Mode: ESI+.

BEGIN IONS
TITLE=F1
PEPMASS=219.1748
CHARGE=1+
219.1745 100 precursor
203.1425 26 C14H19O+ (loss of CH4)
213.8822 7
63.0366 5
END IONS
Composition C15H23O+; not identified further. Estimated probability 0.97. RT 4.6 min.

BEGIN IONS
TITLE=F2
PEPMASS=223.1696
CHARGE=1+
123.0804 100 C8H11O+
57.0704 47 C4H9+
85.0651 43 C5H9O+
223.1689 13 precursor
121.1011 11 C9H13+
95.0855 10 C7H11+
205.1588 9 C14H21O+ (loss of H2O)
107.0856 7 C8H11+
137.0954 7 C9H13O+ (loss of C5H10O)
93.0701 7 C7H9+
69.0701 7 C5H9+
81.0703 6 C6H9+
129.1586 6
113.0958 6 C7H13O+
78.0245 5
73.9026 5
END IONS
Composition C14H23O2+; not identified further. Estimated probability 1.00. RT 4.7 min.

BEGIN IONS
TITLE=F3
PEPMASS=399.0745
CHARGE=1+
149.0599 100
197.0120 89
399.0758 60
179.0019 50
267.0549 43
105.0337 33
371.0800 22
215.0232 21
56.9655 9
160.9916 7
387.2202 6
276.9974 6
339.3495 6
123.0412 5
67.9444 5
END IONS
Unassigned. RT 4.8 min.

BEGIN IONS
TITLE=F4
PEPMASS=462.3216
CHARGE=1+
151.0755 100 C9H11O2+
76.0394 14 C2H6NO2+
191.1071 14 C12H15O2+
197.0979 10
256.1893 9
410.9589 8
272.1600 8
END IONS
Ion C27H44NO5+, likely [M+H]+ of C27H43NO5; structure open. Estimated probability 0.94. RT 4.8 min.
Chance of each structure for C27H43NO5 [M+H]+: Cc1c(O)cc2c(c1C)OC(C)(CCCC(C)CCCC(C)CCC(=O)NCC(=O)O)CC2 (in silico) 0.20; none of these 0.80

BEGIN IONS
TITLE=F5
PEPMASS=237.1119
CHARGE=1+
209.1173 100 C12H17O3+ (loss of CO)
111.0440 31 C6H7O2+
237.1121 27 precursor
153.0545 26 C8H9O3+ (loss of C5H8O)
191.1060 17 C12H15O2+ (loss of CH2O2)
181.0489 14 C9H9O4+ (loss of C4H8)
57.0704 11 C4H9+
181.1225 7 C11H17O2+ (loss of C2O2)
125.0599 7 C7H9O2+
163.1125 6 C11H15O+ (loss of C2H2O3)
83.0492 6 C5H7O+
219.1013 5 C13H15O3+ (loss of H2O)
179.1069 5 C11H15O2+ (loss of C2H2O2)
179.0686 5
111.0807 5 C7H11O+
195.1013 4 C11H15O3+ (loss of C2H2O)
135.1167 4
97.0650 4
93.0603 4
120.8595 3
93.9822 3
221.0221 3
END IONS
Composition C13H17O4+; not identified further. Estimated probability 0.99. RT 4.9 min.

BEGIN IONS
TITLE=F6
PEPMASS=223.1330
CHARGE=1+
223.1330 100 precursor
167.0704 29 C9H11O3+ (loss of C4H8)
135.0440 27 C8H7O2+ (loss of C5H12O)
153.0549 25 C8H9O3+ (loss of C5H10)
57.0703 6 C4H9+
123.0804 4 C8H11O+
123.0443 3 C7H7O2+
121.0288 3 C7H5O2+
163.1116 3 C11H15O+ (loss of C2H4O2)
145.1015 3 C11H13+ (loss of C2H6O3)
107.0861 3 C8H11+
95.0852 3 C7H11+
201.2389 3
193.1220 3 C12H17O2+ (loss of CH2O)
116.8464 2
191.1063 2 C12H15O2+ (loss of CH4O)
181.0866 2 C10H13O3+ (loss of C3H6)
201.0392 2
179.1633 2
99.9734 2
102.9935 2
51.9867 2
END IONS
Composition C13H19O3+; not identified further. Estimated probability 0.99. RT 4.9 min.

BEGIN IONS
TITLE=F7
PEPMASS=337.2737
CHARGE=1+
337.2741 100 precursor
81.0700 81 C6H9+
95.0856 61 C7H11+
67.0547 34 C5H7+
109.1012 31 C8H13+
107.0857 28 C8H11+
102.9616 22
END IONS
Composition C21H37O3+; not identified further. Estimated probability 1.00. RT 4.9 min.

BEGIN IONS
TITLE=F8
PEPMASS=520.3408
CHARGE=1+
184.0733 100 C5H15NO4P+
104.1070 94 C5H14NO+
86.0966 20 C5H12N+
124.9999 9 C2H6O4P+
516.9843 8
502.3344 6
422.3650 6
340.7928 5
106.8522 5
170.1113 5
64.9757 5
82.9230 5
87.8668 5
70.9720 4
53.9858 4
58.9142 4
END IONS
LPC 18:2, C26H50NO7P, [M+H]+; lysophosphatidylcholine by its class-specific fragments. The chain is known only by its carbons and double bonds. RT 5.0 min.

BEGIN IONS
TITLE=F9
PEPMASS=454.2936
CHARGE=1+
313.2742 100 C19H37O3+
71.0859 16 C5H11+
57.0705 16 C4H9+
109.1011 10 C8H13+
362.1938 8
83.0858 8 C6H11+
85.1018 7 C6H13+
205.8615 7
96.9213 7
127.9808 6
102.9033 6
END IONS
[M+H]+ of LPE 16:0, C21H44NO7P (rule-based lipid annotation). RT 5.0 min.

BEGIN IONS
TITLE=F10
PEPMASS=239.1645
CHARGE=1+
179.1432 100 C12H19O+ (loss of C2H4O2)
239.1640 29 precursor
123.0803 10 C8H11O+
193.1587 7 C13H21O+ (loss of CH2O2)
221.1546 4 C14H21O2+ (loss of H2O)
135.1166 4 C10H15+
109.1013 4 C8H13+
109.0650 3
133.0760 3
END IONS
Composition C14H23O3+; not identified further. Estimated probability 1.00. RT 5.1 min.

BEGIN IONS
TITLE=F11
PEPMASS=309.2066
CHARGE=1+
85.0285 100 C4H5O2+
221.1174 97 C13H17O3+ (loss of C5H12O)
115.0391 96 C5H7O3+
175.1119 29 C12H15O+
253.1436 21 C14H21O4+ (loss of C4H8)
193.1224 17 C12H17O2+
87.0442 15 C4H7O2+
57.0704 13 C4H9+
203.1066 12
165.0548 11 C9H9O3+
309.2059 11 precursor
161.0958 10 C11H13O+
133.1015 7 C10H13+
83.0857 5 C6H11+
137.0596 4 C8H9O2+
55.0184 4 C3H3O+
277.1805 4
57.0340 3
121.1013 3
END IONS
Ion C18H29O4+, likely [M+H]+ of C18H28O4; structure open. Estimated probability 0.84. RT 5.2 min.

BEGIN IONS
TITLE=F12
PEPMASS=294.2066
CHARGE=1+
221.1176 100 C13H17O3+ (loss of C4H11N)
203.1066 43
161.0962 33 C11H13O+
57.0704 23 C4H9+
165.0550 14 C9H9O3+
175.1119 10 C12H15O+
179.1066 8 C11H15O2+
END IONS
Composition C17H28NO3+; not identified further. Class: Benzene and substituted derivatives. Estimated probability 1.00. RT 5.2 min.

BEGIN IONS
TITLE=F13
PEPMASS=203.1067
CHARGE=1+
161.0961 100 C11H13O+ (loss of C2H2O)
203.1066 59 precursor
175.1120 21 C12H15O+ (loss of CO)
55.0183 9 C3H3O+
133.1010 6 C10H13+ (loss of C3H2O2)
105.0702 4 C8H9+ (loss of C5H6O2)
111.9683 3
END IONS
Composition C13H15O2+; not identified further. Estimated probability 1.00. RT 5.2 min.

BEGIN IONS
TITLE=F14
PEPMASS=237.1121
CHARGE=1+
209.1172 100 C12H17O3+ (loss of CO)
237.1121 80 precursor
181.0497 71 C9H9O4+ (loss of C4H8)
111.0441 57 C6H7O2+
153.0547 55 C8H9O3+ (loss of C5H8O)
57.0704 46 C4H9+
191.1068 32 C12H15O2+ (loss of CH2O2)
195.1019 22 C11H15O3+ (loss of C2H2O)
125.0598 17 C7H9O2+
111.0802 16 C7H11O+
163.0393 15 C9H7O3+ (loss of C4H10O)
219.1023 15 C13H15O3+ (loss of H2O)
135.0445 14 C8H7O2+
125.0232 12 C6H5O3+
181.1222 11 C11H17O2+ (loss of C2O2)
83.0857 10 C6H11+
81.0700 9 C6H9+
139.0387 8 C7H7O3+ (loss of C6H10O)
83.0492 8 C5H7O+
121.1010 8 C9H13+
163.1116 8 C11H15O+ (loss of C2H2O3)
109.1010 7 C8H13+
177.0914 6 C11H13O2+ (loss of C2H4O2)
107.0861 5 C8H11+
109.0284 5 C6H5O2+
137.0959 5 C9H13O+
149.0960 5 C10H13O+ (loss of C3H4O3)
155.0337 5 C7H7O4+ (loss of C6H10)
END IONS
Composition C13H17O4+; not identified further. Estimated probability 0.99. RT 5.3 min.

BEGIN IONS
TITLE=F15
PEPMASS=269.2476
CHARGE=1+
109.1012 100 C8H13+
123.1168 77 C9H15+
69.0702 71 C5H9+
137.1325 42 C10H17+
95.0856 38 C7H11+
83.0857 31 C6H11+
149.1325 25
127.1117 25 C8H15O+
191.1794 24 C14H23+ (loss of C3H10O2)
121.1012 24 C9H13+
81.0701 24 C6H9+
107.0856 21 C8H11+
135.1169 21 C10H15+
163.1481 21
111.1170 20 C8H15+
97.1012 20 C7H13+
233.2265 15 C17H29+ (loss of 2 H2O)
151.1481 13 C11H19+
85.0649 12 C5H9O+
55.0548 12 C4H7+
177.1643 11
269.2479 10 precursor
67.0545 8 C5H7+
93.0697 7 C7H9+
57.0703 6 C4H9+
193.1951 4 C14H25+ (loss of C3H8O2)
99.0804 4
125.1319 4
END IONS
Ion C17H33O2+, likely [M+H]+ of C17H32O2; structure open. Estimated probability 0.86. RT 5.4 min.
Chance of each structure for C17H32O2 [M+H]+: CC(O)CC1C(C)(O)CCC2C(C)(C)CCCC21C 0.16; none of these 0.84

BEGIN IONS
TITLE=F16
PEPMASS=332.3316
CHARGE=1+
332.3313 100 precursor
91.0543 38 C7H7+
58.0656 17 C3H8N+
313.7689 16
240.2680 16 C16H34N+ (loss of C7H8)
282.9586 6
299.0952 6
75.0655 5
END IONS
[M]+ of C23H42N: Benzyl-dimethyl-tetradecylammonium, CCCCCCCCCCCCCC[N+](C)(C)Cc1ccccc1, or an isomer much like it. Class: Benzene and substituted derivatives. Estimated probability 0.92. RT 5.4 min.
Chance of each structure for C23H42N [M]+: Benzyl-dimethyl-tetradecylammonium, CCCCCCCCCCCCCC[N+](C)(C)Cc1ccccc1 0.92; none of these 0.08

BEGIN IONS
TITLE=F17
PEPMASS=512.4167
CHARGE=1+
89.0598 100 C4H9O2+
133.0860 60 C6H13O3+
327.2002 16 C14H31O8+
177.1124 13 C8H17O4+
313.7541 10
211.7503 3
END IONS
Ion C26H58NO8+, likely [M+NH4]+ of C26H54O8; structure open. Class: Organooxygen compounds. Estimated probability 0.96. RT 5.6 min.
Chance of each structure for C26H54O8 [M+NH4]+: Dodecylheptaglycol, CCCCCCCCCCCCOCCOCCOCCOCCOCCOCCOCCO 0.30; CCCCCCCCCCC(C)OCCOCCOCCOCCOCCOCCOCCO (in silico) 0.05; none of these 0.65

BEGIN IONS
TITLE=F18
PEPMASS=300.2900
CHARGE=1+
62.0605 100 C2H8NO+
283.2641 13 C18H35O2+ (loss of NH3)
300.2898 12 precursor
57.0703 10 C4H9+
282.2782 7 C18H36NO+ (loss of H2O)
71.0860 5 C5H11+
121.9877 5
95.0857 5 C7H11+
153.1049 5
108.1375 4
69.0701 4 C5H9+
54.0752 3
54.0083 3
END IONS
Level 2: Palmitoylethanolamide | C18H37NO2 | [M+H]+ | CCCCCCCCCCCCCCCC(=O)NCCO Chain isomers are possible. (Organic acids and derivatives / Carboximidic acids and derivatives). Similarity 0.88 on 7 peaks. RT 5.9 min.

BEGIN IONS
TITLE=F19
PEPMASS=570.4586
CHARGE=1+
89.0597 100 C4H9O2+
133.0859 61 C6H13O3+
313.7722 18
177.1122 11 C8H17O4+
371.2264 9 C16H35O9+
339.4124 5
364.1497 5
81.9224 5
91.9956 5
69.8991 5
219.9447 5
END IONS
Ion C29H64NO9+, likely [M+NH4]+ of C29H60O9; structure open. Class: Organooxygen compounds. Estimated probability 0.93. RT 5.9 min.
Chance of each structure for C29H60O9 [M+NH4]+: CCCCCCCCCCCC(C)OCCOCCOCCOCCOCCOCCOCCOCCO 0.26; CCCCCCCCCCCCCOCCOCCOCCOCCOCCOCCOCCOCCO 0.14; CCCCCCCCCCC(CC)OCCOCCOCCOCCOCCOCCOCCOCCO (in silico) 0.04; CCCCCCC(CCCCCC)OCCOCCOCCOCCOCCOCCOCCOCCO (in silico) 0.03; none of these 0.53

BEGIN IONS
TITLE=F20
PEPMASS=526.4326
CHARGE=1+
89.0598 100
133.0861 62
327.2011 24 C14H31O8+
177.1119 11
239.1511 4
312.9128 3
319.2794 3
419.4294 3
END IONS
Ion C27H60NO8+, likely [M+NH4]+ of C27H56O8; structure open. Class: Organooxygen compounds. Estimated probability 0.98. RT 6.0 min.
Chance of each structure for C27H56O8 [M+NH4]+: CCCCCCCCCCCCCOCCOCCOCCOCCOCCOCCOCCO 0.19; CCCCCCCCCCCC(C)OCCOCCOCCOCCOCCOCCOCCO (in silico) 0.10; none of these 0.71

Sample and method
Organism: Homo sapiens
Acquired on: Q Exactive
Clinical group: osteoarthritis
Material: plasma
Study: 05122022 Osteoarthritis plasma
